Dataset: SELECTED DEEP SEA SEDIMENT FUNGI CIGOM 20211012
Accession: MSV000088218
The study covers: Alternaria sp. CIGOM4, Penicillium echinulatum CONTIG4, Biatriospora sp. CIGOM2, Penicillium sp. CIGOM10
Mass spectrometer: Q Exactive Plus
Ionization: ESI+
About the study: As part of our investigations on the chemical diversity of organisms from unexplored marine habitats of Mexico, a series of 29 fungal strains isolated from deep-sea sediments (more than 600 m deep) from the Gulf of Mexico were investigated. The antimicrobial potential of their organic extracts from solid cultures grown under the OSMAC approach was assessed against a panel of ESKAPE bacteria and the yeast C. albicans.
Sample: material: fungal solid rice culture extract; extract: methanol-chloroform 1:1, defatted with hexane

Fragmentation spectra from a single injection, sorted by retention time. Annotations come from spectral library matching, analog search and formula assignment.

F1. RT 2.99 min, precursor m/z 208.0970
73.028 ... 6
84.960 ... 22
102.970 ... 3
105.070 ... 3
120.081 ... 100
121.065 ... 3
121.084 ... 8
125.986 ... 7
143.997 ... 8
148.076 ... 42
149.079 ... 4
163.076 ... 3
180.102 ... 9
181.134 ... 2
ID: Ion C11H14NO3+, likely [M+H]+ of C11H13NO3; structure open. (p = 0.93).
Assigned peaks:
- 180.102 C10H14NO2+ (loss of CO)
- 148.076 C9H10NO+ (loss of C2H4O2)
- 120.081 C8H10N+ (loss of C3H4O3)
- 73.028 C3H5O2+ (loss of C8H9NO)
Chance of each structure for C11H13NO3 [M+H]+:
- methyl (2S)-2-formamido-3-phenylpropanoate, COC(=O)C(Cc1ccccc1)NC=O (0.46)
- other (0.54)

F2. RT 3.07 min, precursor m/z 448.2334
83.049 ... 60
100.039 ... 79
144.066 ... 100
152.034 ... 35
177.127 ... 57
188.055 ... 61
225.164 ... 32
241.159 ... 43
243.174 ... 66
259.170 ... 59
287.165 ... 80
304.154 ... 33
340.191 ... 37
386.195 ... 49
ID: Ion C24H34NO7+, likely [M+H]+ of C24H33NO7; structure open. (p = 0.91).
Assigned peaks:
- 386.195 C22H28NO5+ (loss of C2H6O2)
- 340.191 C21H26NO3+ (loss of C3H8O4)
- 304.154 C17H22NO4+ (loss of C7H12O3)
- 287.165 C18H23O3+ (loss of C6H11NO4)
- 259.170 C17H23O2+ (loss of C7H11NO5)
- 243.174 C17H23O+
- 241.159 C17H21O+
- 225.164 C17H21+
- 188.055 C7H10NO5+
- 177.127 C12H17O+
- 152.034 C7H6NO3+
- 144.066 C6H10NO3+
- 100.039 C4H6NO2+
- 83.049 C5H7O+

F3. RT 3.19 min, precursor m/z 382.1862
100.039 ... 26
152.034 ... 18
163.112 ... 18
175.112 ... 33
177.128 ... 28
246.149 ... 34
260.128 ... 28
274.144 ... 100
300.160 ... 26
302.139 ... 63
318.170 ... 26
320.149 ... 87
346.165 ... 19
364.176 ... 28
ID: Ion C19H28NO7+, likely [M+H]+ of C19H27NO7; structure open. (p = 0.97).
Assigned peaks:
- 364.176 C19H26NO6+ (loss of H2O)
- 346.165 C19H24NO5+ (loss of 2 H2O)
- 320.149 C17H22NO5+ (loss of C2H6O2)
- 318.170 C18H24NO4+ (loss of CH2O2 + H2O)
- 302.139 C17H20NO4+ (loss of C2H8O3)
- 300.160 C18H22NO3+ (loss of CH6O4)
- 274.144 C16H20NO3+ (loss of C3H8O4)
- 260.128 C15H18NO3+ (loss of C4H10O4)
- 246.149 C15H20NO2+ (loss of C4H8O5)
- 177.128 C12H17O+
- 175.112 C12H15O+
- 163.112 C11H15O+
- 152.034 C7H6NO3+
- 100.039 C4H6NO2+

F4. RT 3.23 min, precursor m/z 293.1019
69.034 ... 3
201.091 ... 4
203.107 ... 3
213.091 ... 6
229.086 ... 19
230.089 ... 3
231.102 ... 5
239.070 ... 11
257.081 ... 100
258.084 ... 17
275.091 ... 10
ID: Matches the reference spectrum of Altenuene. Formula C15H16O6, ion [M+H]+, structure COc1cc(O)c2c(c1)C1=CC(O)C(O)CC1(C)OC2=O. Belongs to Organoheterocyclic compounds / Benzopyrans.
Assigned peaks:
- 275.091 C15H15O5+ (loss of H2O)
- 257.081 C15H13O4+ (loss of 2 H2O)
- 239.070 C15H11O3+ (loss of 3 H2O)
- 231.102 C14H15O3+ (loss of CH2O3)
- 229.086 C14H13O3+ (loss of CH2O2 + H2O)
- 213.091 C14H13O2+ (loss of CH4O4)
- 203.107 C13H15O2+ (loss of C2H2O4)
- 201.091 C13H13O2+ (loss of C2H4O4)

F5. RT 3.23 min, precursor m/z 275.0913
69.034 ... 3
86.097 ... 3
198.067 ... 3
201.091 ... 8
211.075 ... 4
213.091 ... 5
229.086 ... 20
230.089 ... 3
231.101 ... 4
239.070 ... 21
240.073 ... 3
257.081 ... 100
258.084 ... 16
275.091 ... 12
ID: Ion C15H15O5+, likely [M+H]+ of C15H14O5; structure open. Likely class: Benzopyrans. (p = 0.97).
Assigned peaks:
- 275.091 C15H15O5+ precursor
- 257.081 C15H13O4+ (loss of H2O)
- 239.070 C15H11O3+ (loss of 2 H2O)
- 229.086 C14H13O3+ (loss of CH2O2)
- 213.091 C14H13O2+ (loss of CH2O3)
- 201.091 C13H13O2+ (loss of C2H2O3)
Chance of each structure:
- Altenuene, COc1cc(O)c2c(c1)C1=CC(O)C(O)CC1(C)OC2=O as [M+H-H2O]+ (0.06)
- (R)Semivioxanthin, COc1cc(O)c2c(O)c3c(cc2c1)CC(C)OC3=O as [M+H]+ (0.05)
- COc1cc(O)c2c(c1)C1=CC(=O)CCC1(C)OC2=O as [M+H]+ (in silico) (0.03)
- other (0.86)

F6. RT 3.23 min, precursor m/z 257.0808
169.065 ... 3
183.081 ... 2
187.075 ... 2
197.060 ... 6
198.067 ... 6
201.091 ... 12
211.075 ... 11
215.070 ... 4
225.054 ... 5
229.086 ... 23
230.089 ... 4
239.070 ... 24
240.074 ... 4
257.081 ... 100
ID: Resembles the [M+H]+ spectrum of (R)Semivioxanthin (COc1cc(O)c2c(O)c3c(cc2c1)CC(C)OC3=O, m/z 275.0914); the precursor differs by -H2O. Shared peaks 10, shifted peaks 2. That gives C15H13O4+. Most simply water lost: an anhydro form, or an in-source dehydration ion of the same compound, position undetermined. Treat the relationship as a lead only. Possibly an in-source product of F4.
Assigned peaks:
- 257.081 C15H13O4+ precursor
- 239.070 C15H11O3+ (loss of H2O)
- 229.086 C14H13O3+ (loss of CO)
- 225.054 C14H9O3+ (loss of CH4O)
- 211.075 C14H11O2+ (loss of CH2O2)
- 201.091 C13H13O2+ (loss of C2O2)
- 198.067 C13H10O2+•
- 197.060 C13H9O2+ (loss of C2H4O2)
- 187.075 C12H11O2+ (loss of C3H2O2)
- 183.081 C13H11O+ (loss of C2H2O3)

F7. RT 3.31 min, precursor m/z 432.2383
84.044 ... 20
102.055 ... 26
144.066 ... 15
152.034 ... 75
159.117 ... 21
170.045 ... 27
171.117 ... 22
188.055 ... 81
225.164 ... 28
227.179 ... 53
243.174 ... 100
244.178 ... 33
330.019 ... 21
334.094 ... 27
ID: Ion C24H34NO6+, likely [M+H]+ of C24H33NO6; structure open. (p = 0.92).
Assigned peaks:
- 243.174 C17H23O+ (loss of C7H11NO5)
- 227.179 C17H23+
- 225.164 C17H21+
- 188.055 C7H10NO5+
- 171.117 C13H15+
- 170.045 C7H8NO4+
- 152.034 C7H6NO3+
- 144.066 C6H10NO3+
- 102.055 C4H8NO2+
- 84.044 C4H6NO+

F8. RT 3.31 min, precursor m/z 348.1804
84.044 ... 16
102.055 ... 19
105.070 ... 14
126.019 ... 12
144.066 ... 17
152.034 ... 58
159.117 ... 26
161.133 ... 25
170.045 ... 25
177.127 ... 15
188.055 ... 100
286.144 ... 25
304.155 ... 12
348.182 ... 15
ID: Ion C19H26NO5+, likely [M+H]+ of C19H25NO5; structure open. (p = 0.93).
Assigned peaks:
- 348.182 C19H26NO5+ precursor
- 304.155 C17H22NO4+ (loss of C2H4O)
- 286.144 C17H20NO3+ (loss of C2H6O2)
- 188.055 C7H10NO5+ (loss of C12H16)
- 177.127 C12H17O+ (loss of C7H9NO4)
- 170.045 C7H8NO4+ (loss of C12H18O)
- 152.034 C7H6NO3+ (loss of C12H20O2)
- 144.066 C6H10NO3+
- 126.019 C5H4NO3+
- 105.070 C8H9+
- 102.055 C4H8NO2+
- 84.044 C4H6NO+

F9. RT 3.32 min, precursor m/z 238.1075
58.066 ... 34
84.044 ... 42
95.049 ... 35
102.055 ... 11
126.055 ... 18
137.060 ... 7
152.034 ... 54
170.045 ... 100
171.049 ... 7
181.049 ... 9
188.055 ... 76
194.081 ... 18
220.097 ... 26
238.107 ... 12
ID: Ion C12H16NO4+, likely [M+H]+ of C12H15NO4; structure open. (p = 0.94).
Assigned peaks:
- 238.107 C12H16NO4+ precursor
- 220.097 C12H14NO3+ (loss of H2O)
- 194.081 C10H12NO3+ (loss of C2H4O)
- 181.049 C9H9O4+ (loss of C3H7N)
- 170.045 C7H8NO4+ (loss of C5H8)
- 152.034 C7H6NO3+ (loss of C5H10O)
- 137.060 C8H9O2+ (loss of C4H7NO2)
- 126.055 C6H8NO2+ (loss of C6H8O2)
- 102.055 C4H8NO2+ (loss of C8H8O2)
- 95.049 C6H7O+ (loss of C6H9NO3)
- 84.044 C4H6NO+ (loss of C8H10O3)
- 58.066 C3H8N+ (loss of C9H8O4)

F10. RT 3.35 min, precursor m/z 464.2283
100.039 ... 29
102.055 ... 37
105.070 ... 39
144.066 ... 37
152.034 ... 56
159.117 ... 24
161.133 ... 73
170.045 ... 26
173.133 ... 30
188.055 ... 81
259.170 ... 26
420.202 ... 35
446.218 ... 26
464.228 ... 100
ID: The ion is C24H34NO8+. (p = 0.99).
Assigned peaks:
- 464.228 C24H34NO8+ precursor
- 446.218 C24H32NO7+ (loss of H2O)
- 420.202 C22H30NO7+ (loss of C2H4O)
- 259.170 C17H23O2+
- 188.055 C7H10NO5+
- 173.133 C13H17+
- 170.045 C7H8NO4+
- 152.034 C7H6NO3+
- 144.066 C6H10NO3+
- 105.070 C8H9+
- 102.055 C4H8NO2+
- 100.039 C4H6NO2+

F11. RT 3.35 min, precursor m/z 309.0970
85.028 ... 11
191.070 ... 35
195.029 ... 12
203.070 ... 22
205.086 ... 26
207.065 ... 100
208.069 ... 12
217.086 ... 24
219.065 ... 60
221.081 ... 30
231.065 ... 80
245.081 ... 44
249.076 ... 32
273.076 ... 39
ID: The ion is C15H17O7+. (p = 1.00).
Assigned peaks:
- 273.076 C15H13O5+ (loss of 2 H2O)
- 249.076 C13H13O5+ (loss of C2H4O2)
- 245.081 C14H13O4+ (loss of CH2O2 + H2O)
- 231.065 C13H11O4+ (loss of C2H6O3)
- 221.081 C12H13O4+ (loss of C3H4O3)
- 219.065 C12H11O4+ (loss of C3H6O3)
- 217.086 C13H13O3+ (loss of C2H4O4)
- 207.065 C11H11O4+ (loss of C4H6O3)
- 205.086 C12H13O3+ (loss of C3H4O4)
- 203.070 C12H11O3+ (loss of C3H6O4)
- 195.029 C9H7O5+ (loss of C6H10O2)
- 191.070 C11H11O3+ (loss of C4H6O4)
- 85.028 C4H5O2+

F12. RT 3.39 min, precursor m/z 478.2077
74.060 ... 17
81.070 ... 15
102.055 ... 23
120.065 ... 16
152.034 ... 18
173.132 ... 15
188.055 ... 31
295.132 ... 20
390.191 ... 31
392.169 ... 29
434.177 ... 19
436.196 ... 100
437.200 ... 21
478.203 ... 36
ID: Ion C24H32NO9+, likely [M+H]+ of C24H31NO9; structure open. (p = 0.90).
Assigned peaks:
- 478.203 C24H32NO9+ precursor
- 436.196 C22H30NO8+ (loss of C2H2O)
- 390.191 C21H28NO6+ (loss of C3H4O3)
- 295.132 C19H19O3+ (loss of C5H13NO6)
- 188.055 C7H10NO5+
- 173.132 C13H17+
- 152.034 C7H6NO3+
- 120.065 C4H10NO3+
- 102.055 C4H8NO2+
- 81.070 C6H9+
- 74.060 C3H8NO+

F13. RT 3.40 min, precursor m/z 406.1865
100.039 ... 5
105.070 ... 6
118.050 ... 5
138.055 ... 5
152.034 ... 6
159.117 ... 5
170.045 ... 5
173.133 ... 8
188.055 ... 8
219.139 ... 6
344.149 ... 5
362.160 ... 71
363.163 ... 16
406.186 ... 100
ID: Ion C21H28NO7+, likely [M+H]+ of C21H27NO7; structure open. (p = 0.95).
Assigned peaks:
- 406.186 C21H28NO7+ precursor
- 362.160 C19H24NO6+ (loss of C2H4O)
- 344.149 C19H22NO5+ (loss of C2H6O2)
- 219.139 C14H19O2+ (loss of C7H9NO5)
- 188.055 C7H10NO5+
- 173.133 C13H17+
- 170.045 C7H8NO4+
- 152.034 C7H6NO3+
- 138.055 C7H8NO2+
- 118.050 C4H8NO3+
- 105.070 C8H9+
- 100.039 C4H6NO2+

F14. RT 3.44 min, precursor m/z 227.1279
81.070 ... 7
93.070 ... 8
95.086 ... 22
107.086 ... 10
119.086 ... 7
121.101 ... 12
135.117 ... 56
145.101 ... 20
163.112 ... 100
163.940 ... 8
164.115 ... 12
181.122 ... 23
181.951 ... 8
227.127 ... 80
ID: Ion C12H19O4+, likely [M+H]+ of C12H18O4; structure open. (p = 0.91).
Assigned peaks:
- 227.127 C12H19O4+ precursor
- 181.122 C11H17O2+ (loss of CH2O2)
- 163.112 C11H15O+ (loss of CH2O2 + H2O)
- 145.101 C11H13+ (loss of CH6O4)
- 135.117 C10H15+ (loss of C2H4O4)
- 121.101 C9H13+ (loss of C3H6O4)
- 119.086 C9H11+ (loss of C3H8O4)
- 107.086 C8H11+ (loss of C4H8O4)
- 95.086 C7H11+ (loss of C5H8O4)
- 93.070 C7H9+ (loss of C5H10O4)
- 81.070 C6H9+ (loss of C6H10O4)

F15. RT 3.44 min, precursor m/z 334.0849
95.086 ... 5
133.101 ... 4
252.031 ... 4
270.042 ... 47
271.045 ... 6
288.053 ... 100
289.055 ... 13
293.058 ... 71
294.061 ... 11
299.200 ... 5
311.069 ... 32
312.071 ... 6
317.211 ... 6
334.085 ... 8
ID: No confident match or formula.

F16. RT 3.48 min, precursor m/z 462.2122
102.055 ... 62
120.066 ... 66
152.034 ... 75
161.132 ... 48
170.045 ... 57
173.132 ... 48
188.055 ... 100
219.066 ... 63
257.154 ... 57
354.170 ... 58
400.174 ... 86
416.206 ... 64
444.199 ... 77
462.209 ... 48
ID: Ion C24H32NO8+, likely [M+H]+ of C24H31NO8; structure open. (p = 0.93).
Assigned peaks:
- 462.209 C24H32NO8+ precursor
- 416.206 C23H30NO6+ (loss of CH2O2)
- 354.170 C21H24NO4+ (loss of C3H8O4)
- 257.154 C17H21O2+
- 219.066 C12H11O4+
- 188.055 C7H10NO5+
- 173.132 C13H17+
- 170.045 C7H8NO4+
- 152.034 C7H6NO3+
- 120.066 C4H10NO3+
- 102.055 C4H8NO2+

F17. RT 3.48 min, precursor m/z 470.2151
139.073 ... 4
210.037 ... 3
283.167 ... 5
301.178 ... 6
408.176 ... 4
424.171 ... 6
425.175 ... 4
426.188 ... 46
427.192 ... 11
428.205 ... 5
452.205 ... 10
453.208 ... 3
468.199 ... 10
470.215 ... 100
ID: Ion C24H33NNaO7+, likely [M+Na]+ of C24H33NO7; structure open. (p = 0.94).
Assigned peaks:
- 470.215 C24H33NNaO7+ precursor
- 452.205 C24H31NNaO6+ (loss of H2O)
- 428.205 C22H31NNaO6+ (loss of C2H2O)
- 426.188 C22H29NNaO6+ (loss of C2H4O)
- 301.178 C17H26NaO3+ (loss of C7H7NO4)
- 283.167 C17H24NaO2+ (loss of C7H9NO5)
- 210.037 C7H9NNaO5+
- 139.073 C6H12NaO2+

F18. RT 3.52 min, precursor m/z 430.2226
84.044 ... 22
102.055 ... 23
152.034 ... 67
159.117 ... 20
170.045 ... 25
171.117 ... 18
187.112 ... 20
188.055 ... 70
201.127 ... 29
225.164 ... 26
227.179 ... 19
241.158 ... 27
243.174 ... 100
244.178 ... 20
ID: Ion C24H32NO6+, likely [M+H]+ of C24H31NO6; structure open. (p = 0.96).
Assigned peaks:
- 243.174 C17H23O+ (loss of C7H9NO5)
- 241.158 C17H21O+ (loss of C7H11NO5)
- 227.179 C17H23+
- 225.164 C17H21+
- 201.127 C14H17O+
- 188.055 C7H10NO5+
- 187.112 C13H15O+
- 171.117 C13H15+
- 170.045 C7H8NO4+
- 152.034 C7H6NO3+
- 102.055 C4H8NO2+
- 84.044 C4H6NO+

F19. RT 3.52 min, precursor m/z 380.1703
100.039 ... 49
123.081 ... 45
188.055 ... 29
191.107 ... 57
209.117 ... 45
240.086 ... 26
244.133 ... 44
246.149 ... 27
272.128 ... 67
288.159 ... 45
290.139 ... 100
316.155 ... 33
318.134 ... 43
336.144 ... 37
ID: The ion is C19H26NO7+. (p = 1.00).
Assigned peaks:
- 336.144 C17H22NO6+ (loss of C2H4O)
- 318.134 C17H20NO5+ (loss of C2H6O2)
- 316.155 C18H22NO4+ (loss of CH2O2 + H2O)
- 290.139 C16H20NO4+ (loss of C3H6O3)
- 288.159 C17H22NO3+ (loss of C2H4O4)
- 272.128 C16H18NO3+ (loss of C3H8O4)
- 246.149 C15H20NO2+ (loss of C4H6O5)
- 244.133 C15H18NO2+ (loss of C4H8O5)
- 240.086 C11H14NO5+ (loss of C8H12O2)
- 209.117 C12H17O3+ (loss of C7H9NO4)
- 191.107 C12H15O2+ (loss of C7H11NO5)
- 188.055 C7H10NO5+ (loss of C12H16O2)
- 123.081 C8H11O+
- 100.039 C4H6NO2+

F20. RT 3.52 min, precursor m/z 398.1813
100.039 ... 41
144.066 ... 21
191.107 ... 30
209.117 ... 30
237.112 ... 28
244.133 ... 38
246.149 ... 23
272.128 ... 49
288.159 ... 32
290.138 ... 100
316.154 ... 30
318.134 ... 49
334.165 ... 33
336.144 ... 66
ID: The ion is C19H28NO8+. (p = 0.97).
Assigned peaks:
- 336.144 C17H22NO6+ (loss of C2H6O2)
- 334.165 C18H24NO5+ (loss of CH2O2 + H2O)
- 318.134 C17H20NO5+ (loss of C2H8O3)
- 316.154 C18H22NO4+ (loss of CH6O4)
- 290.138 C16H20NO4+ (loss of C3H8O4)
- 288.159 C17H22NO3+ (loss of C2H6O5)
- 272.128 C16H18NO3+ (loss of C3H10O5)
- 246.149 C15H20NO2+ (loss of C4H8O6)
- 244.133 C15H18NO2+ (loss of C4H10O6)
- 237.112 C13H17O4+ (loss of C6H11NO4)
- 209.117 C12H17O3+ (loss of C7H11NO5)
- 191.107 C12H15O2+
- 144.066 C6H10NO3+
- 100.039 C4H6NO2+

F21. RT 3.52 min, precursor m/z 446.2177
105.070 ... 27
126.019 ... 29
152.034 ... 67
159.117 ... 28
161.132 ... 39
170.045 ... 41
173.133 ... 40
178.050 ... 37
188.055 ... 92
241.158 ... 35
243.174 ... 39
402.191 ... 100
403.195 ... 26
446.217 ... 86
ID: The ion is C24H32NO7+. (p = 0.97).
Assigned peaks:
- 446.217 C24H32NO7+ precursor
- 402.191 C22H28NO6+ (loss of C2H4O)
- 243.174 C17H23O+
- 241.158 C17H21O+
- 188.055 C7H10NO5+
- 178.050 C9H8NO3+
- 173.133 C13H17+
- 170.045 C7H8NO4+
- 152.034 C7H6NO3+
- 126.019 C5H4NO3+
- 105.070 C8H9+

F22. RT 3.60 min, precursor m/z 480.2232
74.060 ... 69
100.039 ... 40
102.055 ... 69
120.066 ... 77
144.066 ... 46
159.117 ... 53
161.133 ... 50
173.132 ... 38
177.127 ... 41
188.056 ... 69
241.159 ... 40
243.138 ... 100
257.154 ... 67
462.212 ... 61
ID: Tentative composition C24H34NO9+. (p = 0.87).
Assigned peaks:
- 462.212 C24H32NO8+ (loss of H2O)
- 257.154 C17H21O2+
- 243.138 C16H19O2+
- 241.159 C17H21O+
- 188.056 C7H10NO5+
- 177.127 C12H17O+
- 173.132 C13H17+
- 144.066 C6H10NO3+
- 120.066 C4H10NO3+
- 102.055 C4H8NO2+
- 100.039 C4H6NO2+
- 74.060 C3H8NO+

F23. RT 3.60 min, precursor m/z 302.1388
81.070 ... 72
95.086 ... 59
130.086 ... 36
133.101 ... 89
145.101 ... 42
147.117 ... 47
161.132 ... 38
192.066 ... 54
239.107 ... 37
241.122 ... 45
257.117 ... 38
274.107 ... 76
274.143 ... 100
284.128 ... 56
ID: Ion C17H20NO4+, likely [M+H]+ of C17H19NO4; structure open. (p = 0.92).
Assigned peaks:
- 284.128 C17H18NO3+ (loss of H2O)
- 274.143 C16H20NO3+ (loss of CO)
- 274.107 C15H16NO4+ (loss of C2H4)
- 257.117 C16H17O3+ (loss of CH3NO)
- 241.122 C16H17O2+ (loss of CH3NO2)
- 239.107 C16H15O2+ (loss of CH5NO2)
- 192.066 C10H10NO3+ (loss of C7H10O)
- 147.117 C11H15+ (loss of C6H5NO4)
- 145.101 C11H13+ (loss of C6H7NO4)
- 133.101 C10H13+ (loss of C7H7NO4)
- 130.086 C6H12NO2+ (loss of C11H8O2)
- 95.086 C7H11+
- 81.070 C6H9+

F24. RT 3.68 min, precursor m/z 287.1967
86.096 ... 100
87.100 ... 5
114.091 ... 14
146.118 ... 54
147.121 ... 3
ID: Ion C14H27N2O4+, likely [M+H]+ of C14H26N2O4; structure open. Likely class: Carboxylic acids and derivatives. (p = 0.99).
Assigned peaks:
- 146.118 C7H16NO2+ (loss of C7H11NO2)
- 114.091 C6H12NO+ (loss of C8H15NO3)
- 86.096 C5H12N+

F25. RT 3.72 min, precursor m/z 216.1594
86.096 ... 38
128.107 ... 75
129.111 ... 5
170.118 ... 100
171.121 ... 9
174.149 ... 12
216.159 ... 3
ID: [M+H]+ of C11H21NO3: Ethyl 3-(N-butylacetamido)propionate, CCCCN(CCC(=O)OCC)C(C)=O. Likely class: Carboxylic acids and derivatives. (p = 0.95).
Assigned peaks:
- 216.159 C11H22NO3+ precursor
- 174.149 C9H20NO2+ (loss of C2H2O)
- 170.118 C9H16NO2+ (loss of C2H6O)
- 128.107 C7H14NO+ from *CN(CCCC)C(C)=O
- 86.096 C5H12N+ (loss of C6H10O3)
Chance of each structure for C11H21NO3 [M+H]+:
- Ethyl 3-(N-butylacetamido)propionate, CCCCN(CCC(=O)OCC)C(C)=O (0.95)
- other (0.05)

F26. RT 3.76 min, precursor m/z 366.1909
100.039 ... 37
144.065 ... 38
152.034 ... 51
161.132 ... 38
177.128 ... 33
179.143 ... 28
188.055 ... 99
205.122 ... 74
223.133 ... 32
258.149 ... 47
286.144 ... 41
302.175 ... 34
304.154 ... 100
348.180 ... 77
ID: Ion C19H28NO6+, likely [M+H]+ of C19H27NO6; structure open. (p = 0.96).
Assigned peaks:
- 348.180 C19H26NO5+ (loss of H2O)
- 304.154 C17H22NO4+ (loss of C2H6O2)
- 302.175 C18H24NO3+ (loss of CH2O2 + H2O)
- 286.144 C17H20NO3+ (loss of C2H8O3)
- 258.149 C16H20NO2+ (loss of C3H8O4)
- 223.133 C13H19O3+ (loss of C6H9NO3)
- 205.122 C13H17O2+ (loss of C6H11NO4)
- 188.055 C7H10NO5+ (loss of C12H18O)
- 179.143 C12H19O+ (loss of C7H9NO5)
- 177.128 C12H17O+ (loss of C7H11NO5)
- 152.034 C7H6NO3+
- 144.065 C6H10NO3+
- 100.039 C4H6NO2+

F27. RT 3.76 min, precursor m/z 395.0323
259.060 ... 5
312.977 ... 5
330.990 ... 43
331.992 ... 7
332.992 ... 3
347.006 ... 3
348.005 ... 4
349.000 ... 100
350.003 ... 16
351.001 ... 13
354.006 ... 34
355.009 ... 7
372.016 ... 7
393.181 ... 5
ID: Unknown.

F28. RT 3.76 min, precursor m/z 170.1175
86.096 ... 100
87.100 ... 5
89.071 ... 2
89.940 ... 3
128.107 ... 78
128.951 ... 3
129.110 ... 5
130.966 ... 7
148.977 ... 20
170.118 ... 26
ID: The ion is C9H16NO2+. Possibly formed in the source. (p = 0.99).
Assigned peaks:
- 170.118 C9H16NO2+ precursor
- 128.107 C7H14NO+ (loss of C2H2O)
- 86.096 C5H12N+ (loss of C4H4O2)

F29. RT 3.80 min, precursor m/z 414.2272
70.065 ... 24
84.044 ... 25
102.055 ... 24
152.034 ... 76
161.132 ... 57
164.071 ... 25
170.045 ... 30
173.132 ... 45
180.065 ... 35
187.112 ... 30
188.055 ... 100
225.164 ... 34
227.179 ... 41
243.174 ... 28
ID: Ion C24H32NO5+, likely [M+H]+ of C24H31NO5; structure open. (p = 0.96).
Assigned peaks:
- 243.174 C17H23O+ (loss of C7H9NO4)
- 227.179 C17H23+ (loss of C7H9NO5)
- 225.164 C17H21+ (loss of C7H11NO5)
- 188.055 C7H10NO5+
- 187.112 C13H15O+
- 180.065 C9H10NO3+
- 173.132 C13H17+
- 170.045 C7H8NO4+
- 164.071 C9H10NO2+
- 152.034 C7H6NO3+
- 102.055 C4H8NO2+
- 84.044 C4H6NO+
- 70.065 C4H8N+

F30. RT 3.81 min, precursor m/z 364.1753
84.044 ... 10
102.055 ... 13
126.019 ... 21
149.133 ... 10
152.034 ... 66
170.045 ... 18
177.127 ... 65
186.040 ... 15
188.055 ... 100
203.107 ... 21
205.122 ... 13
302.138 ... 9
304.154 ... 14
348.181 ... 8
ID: Ion C19H26NO6+, likely [M+H]+ of C19H25NO6; structure open. (p = 0.97).
Assigned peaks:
- 304.154 C17H22NO4+ (loss of C2H4O2)
- 302.138 C17H20NO4+ (loss of C2H6O2)
- 205.122 C13H17O2+ (loss of C6H9NO4)
- 203.107 C13H15O2+ (loss of C6H11NO4)
- 188.055 C7H10NO5+ (loss of C12H16O)
- 186.040 C7H8NO5+ (loss of C12H18O)
- 177.127 C12H17O+ (loss of C7H9NO5)
- 170.045 C7H8NO4+ (loss of C12H18O2)
- 152.034 C7H6NO3+
- 149.133 C11H17+
- 126.019 C5H4NO3+
- 102.055 C4H8NO2+
- 84.044 C4H6NO+

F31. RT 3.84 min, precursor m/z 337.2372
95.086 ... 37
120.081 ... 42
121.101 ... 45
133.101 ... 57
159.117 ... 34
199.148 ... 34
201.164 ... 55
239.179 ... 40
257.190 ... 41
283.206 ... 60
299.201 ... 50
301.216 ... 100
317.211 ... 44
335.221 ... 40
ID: The ion is best explained as C20H33O4+.
Assigned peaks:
- 301.216 C20H29O2+ (loss of 2 H2O)
- 283.206 C20H27O+ (loss of 3 H2O)
- 257.190 C18H25O+ (loss of C2H8O3)
- 239.179 C18H23+ (loss of C2H10O4)
- 201.164 C15H21+ (loss of C5H12O4)
- 133.101 C10H13+
- 121.101 C9H13+
- 95.086 C7H11+

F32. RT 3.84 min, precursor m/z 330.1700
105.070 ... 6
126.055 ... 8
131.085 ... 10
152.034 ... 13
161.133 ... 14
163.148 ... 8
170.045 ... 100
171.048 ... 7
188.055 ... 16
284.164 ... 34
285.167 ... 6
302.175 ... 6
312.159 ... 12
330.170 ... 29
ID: Ion C19H24NO4+, likely [M+H]+ of C19H23NO4; structure open. (p = 0.93).
Assigned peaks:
- 330.170 C19H24NO4+ precursor
- 312.159 C19H22NO3+ (loss of H2O)
- 302.175 C18H24NO3+ (loss of CO)
- 284.164 C18H22NO2+ (loss of CH2O2)
- 170.045 C7H8NO4+ (loss of C12H16)
- 163.148 C12H19+ (loss of C7H5NO4)
- 152.034 C7H6NO3+ (loss of C12H18O)
- 131.085 C10H11+ (loss of C9H13NO4)
- 126.055 C6H8NO2+
- 105.070 C8H9+

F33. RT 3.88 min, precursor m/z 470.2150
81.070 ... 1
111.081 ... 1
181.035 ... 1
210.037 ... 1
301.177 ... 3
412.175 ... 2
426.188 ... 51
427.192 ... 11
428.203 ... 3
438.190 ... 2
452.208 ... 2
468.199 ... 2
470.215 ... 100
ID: Ion C24H33NNaO7+, likely [M+Na]+ of C24H33NO7; structure open. (p = 0.92).
Assigned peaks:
- 470.215 C24H33NNaO7+ precursor
- 428.203 C22H31NNaO6+ (loss of C2H2O)
- 426.188 C22H29NNaO6+ (loss of C2H4O)
- 301.177 C17H26NaO3+ (loss of C7H7NO4)
